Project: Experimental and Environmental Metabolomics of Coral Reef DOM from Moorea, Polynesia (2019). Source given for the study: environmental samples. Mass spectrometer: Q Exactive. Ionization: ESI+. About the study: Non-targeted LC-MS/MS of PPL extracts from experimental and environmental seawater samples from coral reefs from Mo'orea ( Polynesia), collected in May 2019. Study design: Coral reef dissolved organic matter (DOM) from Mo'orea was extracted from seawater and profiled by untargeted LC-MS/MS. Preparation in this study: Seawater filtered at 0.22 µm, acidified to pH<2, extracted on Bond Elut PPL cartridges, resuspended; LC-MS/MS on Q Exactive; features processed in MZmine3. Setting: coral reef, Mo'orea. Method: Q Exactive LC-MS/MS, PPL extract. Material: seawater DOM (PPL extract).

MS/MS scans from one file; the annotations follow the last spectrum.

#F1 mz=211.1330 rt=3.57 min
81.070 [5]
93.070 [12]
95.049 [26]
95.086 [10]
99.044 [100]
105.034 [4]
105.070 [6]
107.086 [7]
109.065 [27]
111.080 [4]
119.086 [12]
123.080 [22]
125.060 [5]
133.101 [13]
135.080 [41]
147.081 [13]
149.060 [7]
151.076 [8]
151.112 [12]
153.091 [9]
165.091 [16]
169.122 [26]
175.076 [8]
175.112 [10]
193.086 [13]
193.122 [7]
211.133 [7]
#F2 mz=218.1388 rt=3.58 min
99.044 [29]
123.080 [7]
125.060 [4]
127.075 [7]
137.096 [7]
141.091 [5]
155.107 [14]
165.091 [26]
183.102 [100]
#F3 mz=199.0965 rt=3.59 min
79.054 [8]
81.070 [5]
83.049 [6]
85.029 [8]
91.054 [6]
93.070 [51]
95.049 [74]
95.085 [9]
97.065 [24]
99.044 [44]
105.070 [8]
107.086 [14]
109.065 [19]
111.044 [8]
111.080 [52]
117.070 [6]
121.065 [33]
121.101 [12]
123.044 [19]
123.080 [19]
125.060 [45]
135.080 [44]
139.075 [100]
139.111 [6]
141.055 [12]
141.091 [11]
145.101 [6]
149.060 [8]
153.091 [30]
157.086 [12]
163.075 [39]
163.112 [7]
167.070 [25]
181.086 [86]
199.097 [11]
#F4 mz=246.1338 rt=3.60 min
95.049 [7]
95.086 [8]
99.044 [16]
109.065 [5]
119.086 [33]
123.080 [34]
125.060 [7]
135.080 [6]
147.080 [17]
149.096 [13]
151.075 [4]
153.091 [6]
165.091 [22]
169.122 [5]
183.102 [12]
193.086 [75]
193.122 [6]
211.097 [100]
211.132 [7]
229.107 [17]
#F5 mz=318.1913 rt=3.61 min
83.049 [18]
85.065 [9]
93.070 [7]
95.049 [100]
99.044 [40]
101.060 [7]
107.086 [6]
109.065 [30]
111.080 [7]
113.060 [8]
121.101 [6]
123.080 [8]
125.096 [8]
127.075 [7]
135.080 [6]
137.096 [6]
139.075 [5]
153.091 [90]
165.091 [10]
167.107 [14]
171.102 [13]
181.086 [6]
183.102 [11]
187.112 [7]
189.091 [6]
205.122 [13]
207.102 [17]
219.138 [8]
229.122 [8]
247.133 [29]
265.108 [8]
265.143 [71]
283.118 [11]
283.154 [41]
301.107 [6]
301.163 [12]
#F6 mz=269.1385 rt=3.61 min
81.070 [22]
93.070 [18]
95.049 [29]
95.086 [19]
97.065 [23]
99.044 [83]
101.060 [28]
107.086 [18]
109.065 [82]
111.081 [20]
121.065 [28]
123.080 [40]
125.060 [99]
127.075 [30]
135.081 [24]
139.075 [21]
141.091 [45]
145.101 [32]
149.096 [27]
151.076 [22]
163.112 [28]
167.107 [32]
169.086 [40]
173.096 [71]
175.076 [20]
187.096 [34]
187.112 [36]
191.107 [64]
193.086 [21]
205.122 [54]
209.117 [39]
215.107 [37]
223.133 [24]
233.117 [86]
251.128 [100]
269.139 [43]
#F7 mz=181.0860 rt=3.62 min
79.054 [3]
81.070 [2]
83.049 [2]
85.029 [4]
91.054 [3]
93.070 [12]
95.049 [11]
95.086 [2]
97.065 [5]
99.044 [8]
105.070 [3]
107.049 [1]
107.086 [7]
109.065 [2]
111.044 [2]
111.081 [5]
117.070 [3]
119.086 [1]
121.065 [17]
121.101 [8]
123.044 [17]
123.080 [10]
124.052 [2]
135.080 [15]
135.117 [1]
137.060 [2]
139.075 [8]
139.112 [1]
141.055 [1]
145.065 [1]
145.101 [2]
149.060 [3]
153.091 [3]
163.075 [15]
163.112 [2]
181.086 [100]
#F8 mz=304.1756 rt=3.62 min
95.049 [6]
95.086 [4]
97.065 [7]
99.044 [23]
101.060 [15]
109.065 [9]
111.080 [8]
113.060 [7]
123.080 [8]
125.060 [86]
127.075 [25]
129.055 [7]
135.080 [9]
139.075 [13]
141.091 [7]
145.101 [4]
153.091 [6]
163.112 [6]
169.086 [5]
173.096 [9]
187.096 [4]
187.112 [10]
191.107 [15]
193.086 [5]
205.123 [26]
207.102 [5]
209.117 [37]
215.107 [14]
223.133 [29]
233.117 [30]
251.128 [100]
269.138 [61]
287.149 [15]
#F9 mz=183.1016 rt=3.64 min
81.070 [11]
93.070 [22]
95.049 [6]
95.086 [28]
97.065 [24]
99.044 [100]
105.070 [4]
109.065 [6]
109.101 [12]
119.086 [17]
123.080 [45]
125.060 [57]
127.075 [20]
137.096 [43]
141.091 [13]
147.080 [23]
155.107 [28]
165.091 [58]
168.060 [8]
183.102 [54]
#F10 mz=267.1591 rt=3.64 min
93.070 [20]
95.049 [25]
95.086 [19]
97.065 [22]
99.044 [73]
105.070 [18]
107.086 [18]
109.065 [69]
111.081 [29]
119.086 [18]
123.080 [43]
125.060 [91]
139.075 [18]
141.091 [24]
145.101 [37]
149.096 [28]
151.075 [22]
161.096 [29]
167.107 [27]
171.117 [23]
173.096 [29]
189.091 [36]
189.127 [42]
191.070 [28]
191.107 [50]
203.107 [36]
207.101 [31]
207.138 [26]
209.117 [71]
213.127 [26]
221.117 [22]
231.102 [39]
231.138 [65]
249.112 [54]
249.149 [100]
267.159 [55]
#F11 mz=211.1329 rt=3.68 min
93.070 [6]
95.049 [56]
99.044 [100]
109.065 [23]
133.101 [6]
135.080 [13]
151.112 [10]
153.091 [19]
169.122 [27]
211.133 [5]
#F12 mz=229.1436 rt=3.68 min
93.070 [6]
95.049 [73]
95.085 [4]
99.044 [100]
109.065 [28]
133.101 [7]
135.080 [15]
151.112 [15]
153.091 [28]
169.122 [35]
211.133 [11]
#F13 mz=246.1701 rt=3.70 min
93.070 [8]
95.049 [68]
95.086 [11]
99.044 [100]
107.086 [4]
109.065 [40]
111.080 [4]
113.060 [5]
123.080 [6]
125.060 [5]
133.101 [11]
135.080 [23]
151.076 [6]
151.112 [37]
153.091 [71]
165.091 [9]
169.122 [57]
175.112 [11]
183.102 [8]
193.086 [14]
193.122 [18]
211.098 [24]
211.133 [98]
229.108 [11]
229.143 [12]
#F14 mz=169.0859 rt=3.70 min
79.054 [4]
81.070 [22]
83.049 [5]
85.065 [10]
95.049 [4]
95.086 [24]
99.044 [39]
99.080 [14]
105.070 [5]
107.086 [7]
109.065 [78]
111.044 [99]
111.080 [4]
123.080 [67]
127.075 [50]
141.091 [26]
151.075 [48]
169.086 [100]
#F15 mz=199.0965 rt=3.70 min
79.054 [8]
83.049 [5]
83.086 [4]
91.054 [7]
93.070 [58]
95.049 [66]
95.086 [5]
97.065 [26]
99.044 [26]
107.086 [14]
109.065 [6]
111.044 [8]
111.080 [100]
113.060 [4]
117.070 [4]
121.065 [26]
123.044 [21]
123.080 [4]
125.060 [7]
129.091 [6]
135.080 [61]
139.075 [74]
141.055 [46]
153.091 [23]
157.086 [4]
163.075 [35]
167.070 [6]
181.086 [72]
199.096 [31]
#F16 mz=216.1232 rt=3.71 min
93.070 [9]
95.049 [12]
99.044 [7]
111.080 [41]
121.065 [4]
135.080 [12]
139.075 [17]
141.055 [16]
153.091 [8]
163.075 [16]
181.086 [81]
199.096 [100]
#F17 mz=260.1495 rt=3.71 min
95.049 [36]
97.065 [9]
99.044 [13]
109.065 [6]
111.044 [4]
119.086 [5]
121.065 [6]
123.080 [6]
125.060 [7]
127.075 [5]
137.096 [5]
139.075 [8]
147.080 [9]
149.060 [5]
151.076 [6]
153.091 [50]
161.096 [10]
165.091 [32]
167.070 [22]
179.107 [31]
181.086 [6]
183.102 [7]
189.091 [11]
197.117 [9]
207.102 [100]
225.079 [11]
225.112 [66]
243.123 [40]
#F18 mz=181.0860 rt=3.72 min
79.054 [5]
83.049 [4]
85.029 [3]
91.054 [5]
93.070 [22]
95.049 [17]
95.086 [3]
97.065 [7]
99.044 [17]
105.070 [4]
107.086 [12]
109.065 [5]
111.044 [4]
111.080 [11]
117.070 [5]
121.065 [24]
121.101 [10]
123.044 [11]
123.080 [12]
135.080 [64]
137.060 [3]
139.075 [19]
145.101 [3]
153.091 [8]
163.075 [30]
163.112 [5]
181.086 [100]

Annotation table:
F1 (211.1330): Ion formula C12H19O3+; adduct and structure open. Estimated probability 1.00.
Peak assignments: m/z 81.070 C6H9+ | m/z 93.070 C7H9+ | m/z 95.049 C6H7O+ | m/z 95.086 C7H11+ | m/z 99.044 C5H7O2+ | m/z 105.034 C7H5O+ | m/z 105.070 C8H9+ | m/z 107.086 C8H11+ | m/z 109.065 C7H9O+ | m/z 111.080 C7H11O+ | m/z 119.086 C9H11+ (C3H8O3 lost) | m/z 147.081 C10H11O+ (C2H8O2 lost) | m/z 149.060 C9H9O2+ (C3H10O lost) | m/z 151.076 C9H11O2+ (C3H8O lost) | m/z 151.112 C10H15O+ (C2H4O2 lost) | m/z 169.122 C10H17O2+ (C2H2O lost) | m/z 175.112 C12H15O+ (2 H2O lost) | m/z 193.122 C12H17O2+ (H2O lost) | m/z 211.133 C12H19O3+ precursor
F2 (218.1388): Ion C10H20NO4+, likely [M+NH4]+ of C10H16O4; structure open. Estimated probability 0.99.
Peak assignments: m/z 99.044 C5H7O2+ | m/z 127.075 C7H11O2+ (C3H9NO2 lost) | m/z 137.096 C9H13O+ (CH7NO3 lost) | m/z 141.091 C8H13O2+ (C2H7NO2 lost) | m/z 155.107 C9H15O2+ (CH5NO2 lost) | m/z 183.102 C10H15O3+ (H2O + NH3 lost)
Ranked candidates for C10H16O4 [M+NH4]+: 0.22 6,9-dioxo-decanoic acid, CC(=O)CCC(=O)CCCCC(=O)O | 0.78 something else
F3 (199.0965): Ion formula C10H15O4+; adduct and structure open. Estimated probability 1.00.
Peak assignments: m/z 79.054 C6H7+ | m/z 81.070 C6H9+ | m/z 83.049 C5H7O+ | m/z 85.029 C4H5O2+ | m/z 91.054 C7H7+ | m/z 93.070 C7H9+ | m/z 95.049 C6H7O+ | m/z 95.085 C7H11+ | m/z 97.065 C6H9O+ | m/z 99.044 C5H7O2+ | m/z 105.070 C8H9+ (C2H6O4 lost) | m/z 107.086 C8H11+ (C2H4O4 lost) | m/z 109.065 C7H9O+ (C3H6O3 lost) | m/z 111.044 C6H7O2+ (C4H8O2 lost) | m/z 111.080 C7H11O+ (C3H4O3 lost) | m/z 117.070 C9H9+ (CH6O4 lost) | m/z 121.065 C8H9O+ (C2H6O3 lost) | m/z 123.044 C7H7O2+ (C3H8O2 lost) | m/z 141.055 C7H9O3+ (C3H6O lost) | m/z 141.091 C8H13O2+ (C2H2O2 lost) | m/z 149.060 C9H9O2+ (CH6O2 lost) | m/z 157.086 C8H13O3+ (C2H2O lost) | m/z 163.075 C10H11O2+ (2 H2O lost) | m/z 167.070 C9H11O3+ (CH4O lost) | m/z 181.086 C10H13O3+ (H2O lost) | m/z 199.097 C10H15O4+ precursor
F4 (246.1338): Ion C11H20NO5+, likely [M+NH4]+ of C11H16O5; structure open.
Peak assignments: m/z 95.049 C6H7O+ | m/z 95.086 C7H11+ | m/z 99.044 C5H7O2+ | m/z 109.065 C7H9O+ | m/z 119.086 C9H11+ | m/z 147.080 C10H11O+ (CH9NO4 lost) | m/z 151.075 C9H11O2+ (C2H9NO3 lost) | m/z 169.122 C10H17O2+ (CH3NO3 lost) | m/z 183.102 C10H15O3+ (CH5NO2 lost) | m/z 193.086 C11H13O3+ (2 H2O + NH3 lost) | m/z 211.097 C11H15O4+ (H2O + NH3 lost) | m/z 229.107 C11H17O5+ (NH3 lost)
F5 (318.1913): Ion formula C15H28NO6+; adduct and structure open. Estimated probability 0.99.
Peak assignments: m/z 83.049 C5H7O+ | m/z 85.065 C5H9O+ | m/z 93.070 C7H9+ | m/z 95.049 C6H7O+ | m/z 99.044 C5H7O2+ | m/z 101.060 C5H9O2+ | m/z 107.086 C8H11+ | m/z 109.065 C7H9O+ | m/z 111.080 C7H11O+ | m/z 113.060 C6H9O2+ | m/z 125.096 C8H13O+ | m/z 127.075 C7H11O2+ | m/z 137.096 C9H13O+ | m/z 167.107 C10H15O2+ | m/z 171.102 C9H15O3+ | m/z 183.102 C10H15O3+ | m/z 187.112 C13H15O+ | m/z 189.091 C12H13O2+ | m/z 205.122 C13H17O2+ | m/z 207.102 C12H15O3+ | m/z 219.138 C14H19O2+ (CH9NO4 lost) | m/z 229.122 C15H17O2+ (H11NO4 lost) | m/z 247.133 C15H19O3+ (H9NO3 lost) | m/z 265.143 C15H21O4+ (2 H2O + NH3 lost) | m/z 283.154 C15H23O5+ (H2O + NH3 lost)
F6 (269.1385): Ion formula C14H21O5+; adduct and structure open. Estimated probability 1.00.
Peak assignments: m/z 81.070 C6H9+ | m/z 93.070 C7H9+ | m/z 95.049 C6H7O+ | m/z 95.086 C7H11+ | m/z 97.065 C6H9O+ | m/z 99.044 C5H7O2+ | m/z 101.060 C5H9O2+ | m/z 107.086 C8H11+ | m/z 109.065 C7H9O+ | m/z 111.081 C7H11O+ | m/z 121.065 C8H9O+ | m/z 127.075 C7H11O2+ | m/z 141.091 C8H13O2+ | m/z 145.101 C11H13+ | m/z 151.076 C9H11O2+ | m/z 163.112 C11H15O+ | m/z 167.107 C10H15O2+ | m/z 169.086 C9H13O3+ | m/z 173.096 C12H13O+ (C2H8O4 lost) | m/z 175.076 C11H11O2+ (C3H10O3 lost) | m/z 187.096 C9H15O4+ (C5H6O lost) | m/z 187.112 C13H15O+ (CH6O4 lost) | m/z 191.107 C12H15O2+ (C2H6O3 lost) | m/z 193.086 C11H13O3+ (C3H8O2 lost) | m/z 205.122 C13H17O2+ (CH2O2 + H2O lost) | m/z 209.117 C12H17O3+ (C2H4O2 lost) | m/z 215.107 C14H15O2+ (3 H2O lost) | m/z 223.133 C13H19O3+ (CH2O2 lost) | m/z 233.117 C14H17O3+ (2 H2O lost) | m/z 251.128 C14H19O4+ (H2O lost) | m/z 269.139 C14H21O5+ precursor
F7 (181.0860): Ion formula C10H13O3+; adduct and structure open. Estimated probability 1.00.
Peak assignments: m/z 79.054 C6H7+ | m/z 81.070 C6H9+ | m/z 83.049 C5H7O+ (C5H6O2 lost) | m/z 85.029 C4H5O2+ (C6H8O lost) | m/z 91.054 C7H7+ (C3H6O3 lost) | m/z 93.070 C7H9+ (C3H4O3 lost) | m/z 95.049 C6H7O+ (C4H6O2 lost) | m/z 95.086 C7H11+ (C3H2O3 lost) | m/z 97.065 C6H9O+ (C4H4O2 lost) | m/z 99.044 C5H7O2+ (C5H6O lost) | m/z 105.070 C8H9+ (C2H4O3 lost) | m/z 107.049 C7H7O+ (C3H6O2 lost) | m/z 107.086 C8H11+ (C2H2O3 lost) | m/z 109.065 C7H9O+ (C3H4O2 lost) | m/z 111.044 C6H7O2+ (C4H6O lost) | m/z 111.081 C7H11O+ (C3H2O2 lost) | m/z 117.070 C9H9+ (CH2O2 + H2O lost) | m/z 119.086 C9H11+ (CH2O3 lost) | m/z 121.065 C8H9O+ (C2H4O2 lost) | m/z 123.044 C7H7O2+ (C3H6O lost) | m/z 124.052 C7H8O2+• | m/z 137.060 C8H9O2+ (C2H4O lost) | m/z 141.055 C7H9O3+ (C3H4 lost) | m/z 145.065 C10H9O+ (2 H2O lost) | m/z 149.060 C9H9O2+ (CH4O lost) | m/z 163.075 C10H11O2+ (H2O lost) | m/z 181.086 C10H13O3+ precursor
F8 (304.1756): Ion C14H26NO6+, likely [M+NH4]+ of C14H22O6; structure open.
Peak assignments: m/z 95.049 C6H7O+ | m/z 95.086 C7H11+ | m/z 97.065 C6H9O+ | m/z 99.044 C5H7O2+ | m/z 101.060 C5H9O2+ | m/z 109.065 C7H9O+ | m/z 111.080 C7H11O+ | m/z 113.060 C6H9O2+ | m/z 127.075 C7H11O2+ | m/z 129.055 C6H9O3+ | m/z 141.091 C8H13O2+ | m/z 145.101 C11H13+ | m/z 163.112 C11H15O+ | m/z 169.086 C9H13O3+ | m/z 173.096 C12H13O+ | m/z 187.096 C9H15O4+ | m/z 187.112 C13H15O+ | m/z 191.107 C12H15O2+ | m/z 193.086 C11H13O3+ | m/z 205.123 C13H17O2+ (CH9NO4 lost) | m/z 207.102 C12H15O3+ (C2H11NO3 lost) | m/z 209.117 C12H17O3+ (C2H9NO3 lost) | m/z 215.107 C14H15O2+ (H11NO4 lost) | m/z 223.133 C13H19O3+ (CH7NO3 lost) | m/z 233.117 C14H17O3+ (H9NO3 lost) | m/z 251.128 C14H19O4+ (2 H2O + NH3 lost) | m/z 269.138 C14H21O5+ (H2O + NH3 lost) | m/z 287.149 C14H23O6+ (NH3 lost)
F9 (183.1016): Ion formula C10H15O3+; adduct and structure open.
Peak assignments: m/z 81.070 C6H9+ | m/z 93.070 C7H9+ (C3H6O3 lost) | m/z 95.049 C6H7O+ (C4H8O2 lost) | m/z 95.086 C7H11+ (C3H4O3 lost) | m/z 97.065 C6H9O+ (C4H6O2 lost) | m/z 99.044 C5H7O2+ (C5H8O lost) | m/z 105.070 C8H9+ (C2H6O3 lost) | m/z 109.065 C7H9O+ (C3H6O2 lost) | m/z 109.101 C8H13+ (C2H2O3 lost) | m/z 119.086 C9H11+ (CH2O2 + H2O lost) | m/z 127.075 C7H11O2+ (C3H4O lost) | m/z 137.096 C9H13O+ (CH2O2 lost) | m/z 141.091 C8H13O2+ (C2H2O lost) | m/z 147.080 C10H11O+ (2 H2O lost) | m/z 155.107 C9H15O2+ (CO lost) | m/z 183.102 C10H15O3+ precursor
F10 (267.1591): Ion formula C15H23O4+; adduct and structure open.
Peak assignments: m/z 93.070 C7H9+ | m/z 95.049 C6H7O+ | m/z 95.086 C7H11+ | m/z 97.065 C6H9O+ | m/z 99.044 C5H7O2+ | m/z 105.070 C8H9+ | m/z 107.086 C8H11+ | m/z 109.065 C7H9O+ | m/z 111.081 C7H11O+ | m/z 119.086 C9H11+ | m/z 141.091 C8H13O2+ | m/z 145.101 C11H13+ | m/z 151.075 C9H11O2+ | m/z 161.096 C11H13O+ | m/z 167.107 C10H15O2+ | m/z 171.117 C13H15+ (C2H8O4 lost) | m/z 173.096 C12H13O+ (C3H10O3 lost) | m/z 189.091 C12H13O2+ (C3H10O2 lost) | m/z 189.127 C13H17O+ (C2H6O3 lost) | m/z 191.107 C12H15O2+ (C3H8O2 lost) | m/z 203.107 C13H15O2+ (C2H8O2 lost) | m/z 207.101 C12H15O3+ (C3H8O lost) | m/z 207.138 C13H19O2+ (C2H4O2 lost) | m/z 209.117 C12H17O3+ (C3H6O lost) | m/z 213.127 C15H17O+ (3 H2O lost) | m/z 221.117 C13H17O3+ (C2H6O lost) | m/z 231.138 C15H19O2+ (2 H2O lost) | m/z 249.149 C15H21O3+ (H2O lost) | m/z 267.159 C15H23O4+ precursor
F11 (211.1329): Ion formula C12H19O3+; adduct and structure open.
Peak assignments: m/z 93.070 C7H9+ | m/z 95.049 C6H7O+ | m/z 99.044 C5H7O2+ | m/z 109.065 C7H9O+ | m/z 151.112 C10H15O+ (C2H4O2 lost) | m/z 169.122 C10H17O2+ (C2H2O lost) | m/z 211.133 C12H19O3+ precursor
F12 (229.1436): Ion C12H21O4+, likely [M+H]+ of C12H20O4; structure open. Estimated probability 0.96.
Peak assignments: m/z 93.070 C7H9+ | m/z 95.049 C6H7O+ | m/z 95.085 C7H11+ | m/z 99.044 C5H7O2+ | m/z 109.065 C7H9O+ | m/z 151.112 C10H15O+ (C2H6O3 lost) | m/z 169.122 C10H17O2+ (C2H4O2 lost) | m/z 211.133 C12H19O3+ (H2O lost)
F13 (246.1701): Ion formula C12H24NO4+; adduct and structure open. Estimated probability 1.00.
Peak assignments: m/z 93.070 C7H9+ | m/z 95.049 C6H7O+ | m/z 95.086 C7H11+ | m/z 99.044 C5H7O2+ | m/z 107.086 C8H11+ | m/z 109.065 C7H9O+ | m/z 111.080 C7H11O+ | m/z 113.060 C6H9O2+ | m/z 151.076 C9H11O2+ (C3H13NO2 lost) | m/z 151.112 C10H15O+ (C2H9NO3 lost) | m/z 169.122 C10H17O2+ (C2H7NO2 lost) | m/z 175.112 C12H15O+ (H9NO3 lost) | m/z 183.102 C10H15O3+ (C2H9NO lost) | m/z 193.122 C12H17O2+ (2 H2O + NH3 lost) | m/z 211.133 C12H19O3+ (H2O + NH3 lost) | m/z 229.143 C12H21O4+ (NH3 lost)
F14 (169.0859): Ion formula C9H13O3+; adduct and structure open. Estimated probability 1.00.
Peak assignments: m/z 79.054 C6H7+ (C3H6O3 lost) | m/z 81.070 C6H9+ (C3H4O3 lost) | m/z 83.049 C5H7O+ (C4H6O2 lost) | m/z 85.065 C5H9O+ (C4H4O2 lost) | m/z 95.049 C6H7O+ (C3H6O2 lost) | m/z 95.086 C7H11+ (C2H2O3 lost) | m/z 99.044 C5H7O2+ (C4H6O lost) | m/z 99.080 C6H11O+ (C3H2O2 lost) | m/z 105.070 C8H9+ (CH2O2 + H2O lost) | m/z 107.086 C8H11+ (CH2O3 lost) | m/z 109.065 C7H9O+ (C2H4O2 lost) | m/z 111.044 C6H7O2+ (C3H6O lost) | m/z 111.080 C7H11O+ (C2H2O2 lost) | m/z 127.075 C7H11O2+ (C2H2O lost) | m/z 141.091 C8H13O2+ (CO lost) | m/z 151.075 C9H11O2+ (H2O lost) | m/z 169.086 C9H13O3+ precursor
F15 (199.0965): Ion formula C10H15O4+; adduct and structure open.
Peak assignments: m/z 79.054 C6H7+ | m/z 83.049 C5H7O+ | m/z 83.086 C6H11+ | m/z 91.054 C7H7+ | m/z 93.070 C7H9+ | m/z 95.049 C6H7O+ | m/z 95.086 C7H11+ | m/z 97.065 C6H9O+ | m/z 99.044 C5H7O2+ | m/z 107.086 C8H11+ (C2H4O4 lost) | m/z 109.065 C7H9O+ (C3H6O3 lost) | m/z 111.044 C6H7O2+ (C4H8O2 lost) | m/z 111.080 C7H11O+ (C3H4O3 lost) | m/z 113.060 C6H9O2+ (C4H6O2 lost) | m/z 117.070 C9H9+ (CH6O4 lost) | m/z 121.065 C8H9O+ (C2H6O3 lost) | m/z 123.044 C7H7O2+ (C3H8O2 lost) | m/z 129.091 C7H13O2+ (C3H2O2 lost) | m/z 141.055 C7H9O3+ (C3H6O lost) | m/z 157.086 C8H13O3+ (C2H2O lost) | m/z 163.075 C10H11O2+ (2 H2O lost) | m/z 167.070 C9H11O3+ (CH4O lost) | m/z 181.086 C10H13O3+ (H2O lost) | m/z 199.096 C10H15O4+ precursor
F16 (216.1232): Ion C10H18NO4+, likely [M+NH4]+ of C10H14O4; structure open.
Peak assignments: m/z 93.070 C7H9+ | m/z 95.049 C6H7O+ | m/z 99.044 C5H7O2+ | m/z 111.080 C7H11O+ | m/z 121.065 C8H9O+ (C2H9NO3 lost) | m/z 141.055 C7H9O3+ (C3H9NO lost) | m/z 163.075 C10H11O2+ (2 H2O + NH3 lost) | m/z 181.086 C10H13O3+ (H2O + NH3 lost) | m/z 199.096 C10H15O4+ (NH3 lost)
Ranked candidates for C10H14O4 [M+NH4]+: 0.15 1-(2-methyl-5-oxooxolan-2-yl)pentane-1,4-dione, CC(=O)CCC(=O)C1(C)CCC(=O)O1 | 0.03 5-methyl-5-[(5-oxooxolan-2-yl)methyl]oxolan-2-one, CC1(CC2CCC(=O)O2)CCC(=O)O1 | 0.82 something else
F17 (260.1495): Ion C12H22NO5+, likely [M+NH4]+ of C12H18O5; structure open. Estimated probability 0.99.
Peak assignments: m/z 95.049 C6H7O+ | m/z 97.065 C6H9O+ | m/z 99.044 C5H7O2+ | m/z 109.065 C7H9O+ | m/z 111.044 C6H7O2+ | m/z 119.086 C9H11+ | m/z 121.065 C8H9O+ | m/z 127.075 C7H11O2+ | m/z 137.096 C9H13O+ | m/z 147.080 C10H11O+ | m/z 149.060 C9H9O2+ | m/z 151.076 C9H11O2+ | m/z 161.096 C11H13O+ (CH9NO4 lost) | m/z 167.070 C9H11O3+ (C3H11NO2 lost) | m/z 179.107 C11H15O2+ (CH7NO3 lost) | m/z 181.086 C10H13O3+ (C2H9NO2 lost) | m/z 183.102 C10H15O3+ (C2H7NO2 lost) | m/z 189.091 C12H13O2+ (H9NO3 lost) | m/z 197.117 C11H17O3+ (CH5NO2 lost) | m/z 207.102 C12H15O3+ (2 H2O + NH3 lost) | m/z 225.112 C12H17O4+ (H2O + NH3 lost) | m/z 243.123 C12H19O5+ (NH3 lost)
Ranked candidates for C12H18O5 [M+NH4]+: 0.14 5,8,11-Trioxododecanoic acid, CC(=O)CCC(=O)CCC(=O)CCCC(=O)O | 0.86 something else
F18 (181.0860): Level 3: related to the [M+H-H2O]+ ion of 3,4-dihydroxyphenylglycol, OCC(O)c1ccc(O)c(O)c1, with +C2H4 (+28.0313 Da). 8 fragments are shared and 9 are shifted. That gives C10H13O3+. The link is tentative. Possibly an in-source product of F15.
Peak assignments: m/z 79.054 C6H7+ | m/z 83.049 C5H7O+ (C5H6O2 lost) | m/z 93.070 C7H9+ (C3H4O3 lost) | m/z 95.049 C6H7O+ (C4H6O2 lost) | m/z 97.065 C6H9O+ (C4H4O2 lost) | m/z 107.086 C8H11+ (C2H2O3 lost) | m/z 111.044 C6H7O2+ (C4H6O lost) | m/z 111.080 C7H11O+ (C3H2O2 lost) | m/z 121.065 C8H9O+ (C2H4O2 lost) | m/z 123.044 C7H7O2+ (C3H6O lost) | m/z 137.060 C8H9O2+ (C2H4O lost) | m/z 163.075 C10H11O2+ (H2O lost) | m/z 181.086 C10H13O3+ precursor
